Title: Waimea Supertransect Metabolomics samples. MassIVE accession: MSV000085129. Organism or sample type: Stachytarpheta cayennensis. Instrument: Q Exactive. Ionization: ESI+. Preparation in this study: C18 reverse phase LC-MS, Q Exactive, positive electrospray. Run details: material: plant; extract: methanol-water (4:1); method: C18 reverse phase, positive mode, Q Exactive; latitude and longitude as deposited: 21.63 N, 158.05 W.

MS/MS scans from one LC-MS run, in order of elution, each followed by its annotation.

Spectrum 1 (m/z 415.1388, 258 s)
strong (>30%): 159.0441 [C10H7O2+] 191.0703 [C11H11O3+]
medium (5-30%): 175.0390 [C10H7O3+] 189.0546 [C11H9O3+] 190.0624 193.0495 [C10H9O4+] 207.0651 [C11H11O4+] 365.1018 [C21H17O6+ (CH6O2 lost)] 397.1282 [C22H21O7+ (H2O lost)]
weak (<5%): 119.0857 131.0492 147.0440 [C9H7O2+] 277.0860 305.0804
Annotation?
Ion formula C22H23O8+; adduct and structure open.

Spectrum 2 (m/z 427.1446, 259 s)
strong (>30%): 161.0597 [C10H9O2+] 221.0808 [C12H13O4+]
medium (5-30%): 105.0702 [C8H9+] 133.0648 [C9H9O+] 161.0241 [C9H5O3+] 189.0545 [C11H9O3+] 193.0493 [C10H9O4+] 193.0860 [C11H13O3+] 203.0674 207.0292 [C10H7O5+] 207.0651 [C11H11O4+] 221.0448 [C11H9O5+]
weak (<5%): 189.0186 427.1443 [C16H27O13+ (precursor)]
What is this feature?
Level 4: C16H27O13+.

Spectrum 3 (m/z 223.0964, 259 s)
strong (>30%): 131.0493 [C9H7O+ (C3H8O3 lost)] 159.0441 [C10H7O2+ (C2H8O2 lost)] 177.0546 [C10H9O3+ (C2H6O lost)] 191.0703 [C11H11O3+ (CH4O lost)]
medium (5-30%): 103.0547 [C8H7+ (C4H8O4 lost)] 123.0806 [C8H11O+ (C4H4O3 lost)] 163.0754 [C10H11O2+ (C2H4O2 lost)] 223.0964 [C12H15O4+ (precursor)]
weak (<5%): 91.0549 107.0495 135.0807 163.0389 191.0349 199.9971
Identity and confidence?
Ion C12H15O4+, likely [M+H]+ of C12H14O4; structure open.
Chance of each structure for C12H14O4 [M+H]+: dimethyl 2-benzylpropanedioate, COC(=O)C(Cc1ccccc1)C(=O)OC: 0.06; dimethyl 3,3a,6,6a-tetrahydropentalene-1,4-dicarboxylate, COC(=O)C1=CCC2C(C(=O)OC)=CCC12: 0.04; not listed: 0.90
